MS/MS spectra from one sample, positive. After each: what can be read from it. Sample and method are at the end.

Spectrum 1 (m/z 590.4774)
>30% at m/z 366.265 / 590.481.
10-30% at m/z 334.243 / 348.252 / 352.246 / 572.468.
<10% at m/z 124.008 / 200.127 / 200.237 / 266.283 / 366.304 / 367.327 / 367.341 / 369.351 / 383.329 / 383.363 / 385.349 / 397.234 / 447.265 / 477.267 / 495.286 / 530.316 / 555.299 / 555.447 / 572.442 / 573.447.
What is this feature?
C33H68NO5S+; most likely C33H67NO5S as [M+H]+. No structure assigned. Likely class: Fatty Acyls. Observed at 303 s.
Ranked candidates for C33H67NO5S [M+H]+: 2-(hexadecanoylamino)-3-hydroxyheptadecane-1-sulfonic acid, CCCCCCCCCCCCCCCC(=O)NC(CS(=O)(=O)O)C(O)CCCCCCCCCCCCCC 46%; CC(C)CCCCCCCCCCCCC(=O)NC(CS(=O)(=O)O)C(O)CCCCCCCCCCCC(C)C (in silico) 4%; other 50%
Peak formulas, by exact mass: m/z 590.481 C33H68NO5S+ (precursor); m/z 572.468 C33H66NO4S+ (loss of H2O); m/z 385.349 C24H49OS+; m/z 366.265 C18H40NO4S+; m/z 334.243 C17H36NO3S+; m/z 200.237 C13H30N+

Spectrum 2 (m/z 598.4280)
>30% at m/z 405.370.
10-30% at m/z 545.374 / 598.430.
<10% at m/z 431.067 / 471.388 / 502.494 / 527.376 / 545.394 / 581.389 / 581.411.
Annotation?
C33H60NO8+; most likely C33H56O8 as [M+NH4]+. No structure assigned. Observed at 237 s.
Ranked candidates for C33H56O8 [M+NH4]+: CCCCCCCCCCCCCCCCCCCCCc1cc(O)cc(OC2OC(C(=O)O)C(O)C(O)C2O)c1 (in silico) 21%; other 79%
Peak formulas, by exact mass: m/z 598.430 C33H60NO8+ (precursor); m/z 405.370 C27H49O2+ (loss of C6H11NO6)

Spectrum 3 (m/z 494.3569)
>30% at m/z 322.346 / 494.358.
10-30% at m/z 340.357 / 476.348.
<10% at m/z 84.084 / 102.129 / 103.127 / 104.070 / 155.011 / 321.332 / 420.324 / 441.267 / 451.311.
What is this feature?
[M+H]+ of LPE O-20:1, C25H52NO6P. Observed at 231 s.
Peak formulas, by exact mass: m/z 494.358 C25H53NO6P+ (precursor); m/z 476.348 C25H51NO5P+ (loss of H2O); m/z 420.324 C22H47NO4P+ (loss of C3H6O2); m/z 340.357 C22H46NO+ (loss of C3H7O5P); m/z 322.346 C22H44N+ (loss of C3H9O6P); m/z 155.011 C3H8O5P+

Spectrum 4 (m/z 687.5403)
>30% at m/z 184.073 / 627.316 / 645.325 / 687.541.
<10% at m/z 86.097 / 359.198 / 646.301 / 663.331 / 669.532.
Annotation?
Fragments are those of a sphingomyelin. Mass fits SM 33:2;O2, C38H75N2O6P, as [M+H]+. Sum composition; the individual chains are not resolved. Observed at 293 s.
Peak formulas, by exact mass: m/z 687.541 C38H76N2O6P+ (precursor); m/z 184.073 C5H15NO4P+

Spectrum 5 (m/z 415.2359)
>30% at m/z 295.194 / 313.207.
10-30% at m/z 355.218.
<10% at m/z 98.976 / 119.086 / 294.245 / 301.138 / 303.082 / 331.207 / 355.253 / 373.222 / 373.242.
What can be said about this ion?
Unassigned. Observed at 136 s.

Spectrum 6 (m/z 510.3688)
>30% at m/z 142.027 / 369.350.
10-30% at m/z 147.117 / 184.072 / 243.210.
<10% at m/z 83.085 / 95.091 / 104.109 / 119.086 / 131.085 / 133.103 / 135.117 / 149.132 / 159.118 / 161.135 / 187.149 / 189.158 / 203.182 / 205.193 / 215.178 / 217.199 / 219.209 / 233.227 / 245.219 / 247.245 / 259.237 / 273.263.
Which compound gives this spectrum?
Ion formula C29H53NO4P+; adduct and structure open. Likely class: Steroids and steroid derivatives. Observed at 214 s.
Peak formulas, by exact mass: m/z 369.350 C27H45+ (loss of C2H8NO4P); m/z 243.210 C18H27+; m/z 233.227 C17H29+; m/z 184.072 C5H15NO4P+; m/z 147.117 C11H15+; m/z 142.027 C2H9NO4P+; m/z 135.117 C10H15+

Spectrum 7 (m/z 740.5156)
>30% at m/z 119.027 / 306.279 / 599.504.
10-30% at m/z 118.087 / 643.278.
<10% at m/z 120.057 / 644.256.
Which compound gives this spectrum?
Fragments are those of a phosphatidylethanolamine. Mass fits PE 36:4, C41H74NO8P, as [M+H]+. Observed at 286 s.
Peak formulas, by exact mass: m/z 599.504 C39H67O4+ (loss of C2H8NO4P); m/z 306.279 C20H36NO+; m/z 118.087 C5H12NO2+

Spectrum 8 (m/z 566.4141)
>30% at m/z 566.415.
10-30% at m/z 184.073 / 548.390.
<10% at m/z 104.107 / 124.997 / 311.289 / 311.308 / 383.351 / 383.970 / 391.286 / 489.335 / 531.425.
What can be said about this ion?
Level 3: LPC 21:0 | C29H60NO7P | [M+H]+. Observed at 230 s.
Peak formulas, by exact mass: m/z 566.415 C29H61NO7P+ (precursor); m/z 489.335 C26H50O6P+ (loss of C3H11NO); m/z 383.351 C24H47O3+ (loss of C5H14NO4P); m/z 184.073 C5H15NO4P+; m/z 104.107 C5H14NO+

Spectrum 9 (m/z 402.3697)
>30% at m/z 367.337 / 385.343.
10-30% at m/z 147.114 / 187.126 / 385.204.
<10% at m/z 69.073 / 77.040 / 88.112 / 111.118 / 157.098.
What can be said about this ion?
Ion formula C27H48NO+; adduct and structure open. Likely class: Steroids and steroid derivatives. Observed at 305 s.
Peak formulas, by exact mass: m/z 385.343 C27H45O+ (loss of NH3); m/z 367.337 C27H43+ (loss of H2O + NH3); m/z 111.118 C8H15+; m/z 88.112 C5H14N+

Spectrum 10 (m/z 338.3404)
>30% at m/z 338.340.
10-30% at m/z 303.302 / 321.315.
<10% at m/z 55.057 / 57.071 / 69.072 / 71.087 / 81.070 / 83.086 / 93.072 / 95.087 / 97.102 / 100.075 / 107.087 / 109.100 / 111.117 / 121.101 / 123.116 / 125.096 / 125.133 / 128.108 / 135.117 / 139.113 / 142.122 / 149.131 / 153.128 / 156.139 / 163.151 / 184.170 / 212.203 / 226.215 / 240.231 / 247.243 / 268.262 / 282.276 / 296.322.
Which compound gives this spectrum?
Ion formula C22H44NO+; adduct and structure open. Likely class: Fatty Acyls. Observed at 274 s.
Peak formulas, by exact mass: m/z 338.340 C22H44NO+ (precursor); m/z 321.315 C22H41O+ (loss of NH3); m/z 268.262 C17H34NO+ (loss of C5H10); m/z 240.231 C15H30NO+ (loss of C7H14); m/z 226.215 C14H28NO+ (loss of C8H16); m/z 184.170 C11H22NO+ (loss of C11H22); m/z 156.139 C9H18NO+ (loss of C13H26); m/z 153.128 C10H17O+ (loss of C12H27N); m/z 142.122 C8H16NO+ (loss of C14H28); m/z 139.113 C9H15O+ (loss of C13H29N); m/z 135.117 C10H15+; m/z 128.108 C7H14NO+; m/z 125.133 C9H17+; m/z 125.096 C8H13O+; m/z 123.116 C9H15+; m/z 121.101 C9H13+; m/z 111.117 C8H15+; m/z 109.100 C8H13+; m/z 107.087 C8H11+; m/z 100.075 C5H10NO+; m/z 97.102 C7H13+; m/z 95.087 C7H11+; m/z 83.086 C6H11+; m/z 81.070 C6H9+

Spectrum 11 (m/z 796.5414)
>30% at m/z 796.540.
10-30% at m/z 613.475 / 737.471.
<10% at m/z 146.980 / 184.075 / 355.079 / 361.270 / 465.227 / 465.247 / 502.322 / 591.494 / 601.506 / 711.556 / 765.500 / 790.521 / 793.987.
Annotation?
[M+Na]+ of PC 34:2;O, C42H80NO9P. Observed at 331 s.
Peak formulas, by exact mass: m/z 796.540 C42H80NNaO9P+ (precursor); m/z 737.471 C39H71NaO9P+ (loss of C3H9N); m/z 465.227 C21H38O9P+; m/z 361.270 C21H38NaO3+

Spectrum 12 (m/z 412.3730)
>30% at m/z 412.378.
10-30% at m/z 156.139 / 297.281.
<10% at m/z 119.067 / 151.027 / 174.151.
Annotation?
Ion formula C25H50NO3+; adduct and structure open. Observed at 338 s.
Peak formulas, by exact mass: m/z 412.378 C25H50NO3+ (precursor); m/z 297.281 C19H37O2+ (loss of C6H13NO); m/z 156.139 C9H18NO+

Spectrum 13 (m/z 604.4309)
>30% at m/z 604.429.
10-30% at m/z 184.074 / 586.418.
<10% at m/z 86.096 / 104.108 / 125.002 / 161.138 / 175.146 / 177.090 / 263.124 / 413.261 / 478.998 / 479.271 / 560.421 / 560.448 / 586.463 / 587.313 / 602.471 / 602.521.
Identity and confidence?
LPC 24:2, C32H62NO7P, [M+H]+; lysophosphatidylcholine by its class-specific fragments. Observed at 219 s.
Peak formulas, by exact mass: m/z 604.429 C32H63NO7P+ (precursor); m/z 586.418 C32H61NO6P+ (loss of H2O); m/z 184.074 C5H15NO4P+; m/z 177.090 C11H13O2+; m/z 104.108 C5H14NO+; m/z 86.096 C5H12N+

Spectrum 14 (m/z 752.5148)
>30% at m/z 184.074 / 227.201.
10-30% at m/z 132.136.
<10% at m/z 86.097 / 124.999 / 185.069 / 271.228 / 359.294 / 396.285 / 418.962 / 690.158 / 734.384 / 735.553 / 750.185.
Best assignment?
[M+H]+ of PC 34:5, C42H74NO8P (rule-based lipid annotation). Observed at 294 s.
Peak formulas, by exact mass: m/z 227.201 C14H27O2+; m/z 184.074 C5H15NO4P+

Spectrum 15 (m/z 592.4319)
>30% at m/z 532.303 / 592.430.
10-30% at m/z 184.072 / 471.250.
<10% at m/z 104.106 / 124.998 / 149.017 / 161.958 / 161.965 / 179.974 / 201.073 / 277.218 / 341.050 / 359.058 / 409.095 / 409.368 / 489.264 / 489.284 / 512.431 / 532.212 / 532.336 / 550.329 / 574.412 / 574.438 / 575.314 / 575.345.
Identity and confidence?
lysophosphatidylcholine; LPC 23:1; C31H62NO7P; [M+H]+. Observed at 232 s.
Peak formulas, by exact mass: m/z 592.430 C31H63NO7P+ (precursor); m/z 184.072 C5H15NO4P+; m/z 104.106 C5H14NO+

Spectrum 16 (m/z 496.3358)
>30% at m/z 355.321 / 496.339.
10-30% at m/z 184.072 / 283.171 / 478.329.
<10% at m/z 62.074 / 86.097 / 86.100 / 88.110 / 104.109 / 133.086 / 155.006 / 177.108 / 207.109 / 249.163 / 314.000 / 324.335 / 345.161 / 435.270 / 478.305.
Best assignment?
Ion formula C24H51NO7P+; adduct and structure open. Likely class: Glycerophospholipids. Observed at 181 s.
Peak formulas, by exact mass: m/z 496.339 C24H51NO7P+ (precursor); m/z 478.329 C24H49NO6P+ (loss of H2O); m/z 355.321 C22H43O3+ (loss of C2H8NO4P); m/z 184.072 C5H15NO4P+

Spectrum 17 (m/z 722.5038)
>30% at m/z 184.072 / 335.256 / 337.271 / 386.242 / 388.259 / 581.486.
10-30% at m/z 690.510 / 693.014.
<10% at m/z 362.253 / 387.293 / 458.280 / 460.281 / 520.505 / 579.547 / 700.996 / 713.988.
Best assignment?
Ion formula C41H73NO7P+; adduct and structure open. Likely class: Glycerophospholipids. Observed at 362 s.
Peak formulas, by exact mass: m/z 460.281 C23H43NO6P+; m/z 388.259 C20H39NO4P+; m/z 337.271 C21H37O3+; m/z 335.256 C21H35O3+; m/z 184.072 C5H15NO4P+

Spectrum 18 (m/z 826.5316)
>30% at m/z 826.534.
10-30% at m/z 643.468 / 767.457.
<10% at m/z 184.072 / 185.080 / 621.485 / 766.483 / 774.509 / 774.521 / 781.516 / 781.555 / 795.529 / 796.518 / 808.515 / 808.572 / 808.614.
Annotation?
C46H78NNaO8P+; most likely C46H78NO8P as [M+Na]+. No structure assigned. Likely class: Glycerophospholipids. Observed at 330 s.
Peak formulas, by exact mass: m/z 826.534 C46H78NNaO8P+ (precursor); m/z 767.457 C43H69NaO8P+ (loss of C3H9N); m/z 766.483 C43H70NNaO7P+ (loss of C3H8O)

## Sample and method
Sample: run type: pooled QC
Project: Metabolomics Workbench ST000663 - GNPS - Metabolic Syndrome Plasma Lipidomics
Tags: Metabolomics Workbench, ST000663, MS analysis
